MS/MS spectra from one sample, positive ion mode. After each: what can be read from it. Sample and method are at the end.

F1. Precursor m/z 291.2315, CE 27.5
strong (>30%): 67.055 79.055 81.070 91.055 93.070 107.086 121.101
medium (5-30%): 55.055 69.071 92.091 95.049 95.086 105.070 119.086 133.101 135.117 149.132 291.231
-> Composition C19H31O2+; not identified further. Class: Fatty Acyls.
Peak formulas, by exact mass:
  55.055 = C4H7+
  67.055 = C5H7+
  69.071 = C5H9+
  79.055 = C6H7+
  81.070 = C6H9+
  91.055 = C7H7+
  93.070 = C7H9+
  95.049 = C6H7O+
  95.086 = C7H11+
  105.070 = C8H9+
  107.086 = C8H11+
  119.086 = C9H11+
  121.101 = C9H13+
  133.101 = C10H13+
  135.117 = C10H15+
  149.132 = C11H17+
  291.231 = C19H31O2+ (precursor)

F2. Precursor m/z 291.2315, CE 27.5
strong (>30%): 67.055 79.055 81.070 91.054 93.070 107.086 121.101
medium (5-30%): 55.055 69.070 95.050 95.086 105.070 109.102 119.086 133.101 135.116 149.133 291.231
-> Composition C19H31O2+; not identified further. Class: Fatty Acyls.
Peak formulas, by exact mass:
  55.055 = C4H7+
  67.055 = C5H7+
  69.070 = C5H9+
  79.055 = C6H7+
  81.070 = C6H9+
  91.054 = C7H7+
  93.070 = C7H9+
  95.050 = C6H7O+
  95.086 = C7H11+
  105.070 = C8H9+
  107.086 = C8H11+
  109.102 = C8H13+
  119.086 = C9H11+
  121.101 = C9H13+
  133.101 = C10H13+
  135.116 = C10H15+
  149.133 = C11H17+
  291.231 = C19H31O2+ (precursor)

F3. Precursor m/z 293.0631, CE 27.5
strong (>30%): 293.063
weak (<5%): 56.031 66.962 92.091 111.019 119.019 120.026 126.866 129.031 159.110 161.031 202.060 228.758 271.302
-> No confident match or formula.

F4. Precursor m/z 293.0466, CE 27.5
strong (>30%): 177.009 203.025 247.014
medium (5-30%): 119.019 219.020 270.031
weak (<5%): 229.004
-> Not annotated.

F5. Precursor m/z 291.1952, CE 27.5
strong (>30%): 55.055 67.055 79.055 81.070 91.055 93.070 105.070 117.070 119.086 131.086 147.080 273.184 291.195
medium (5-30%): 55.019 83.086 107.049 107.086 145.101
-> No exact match. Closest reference: FA 18:4;O ([M+H]+ 293.2111), shifted by -2.0157 (-H2). Ion C18H27O3+, neutral C18H26O3. Most simply two fewer hydrogens (one more ring or double bond), position undetermined. The formula is firmer than the structure.
Peak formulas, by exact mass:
  55.019 = C3H3O+
  55.055 = C4H7+
  67.055 = C5H7+
  79.055 = C6H7+
  81.070 = C6H9+
  83.086 = C6H11+
  91.055 = C7H7+
  93.070 = C7H9+
  105.070 = C8H9+
  107.049 = C7H7O+
  107.086 = C8H11+
  117.070 = C9H9+
  119.086 = C9H11+
  131.086 = C10H11+
  145.101 = C11H13+
  147.080 = C10H11O+
  291.195 = C18H27O3+ (precursor)

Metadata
Study organism: Prunus persica
Mass spectrometer: Q Exactive
Dataset: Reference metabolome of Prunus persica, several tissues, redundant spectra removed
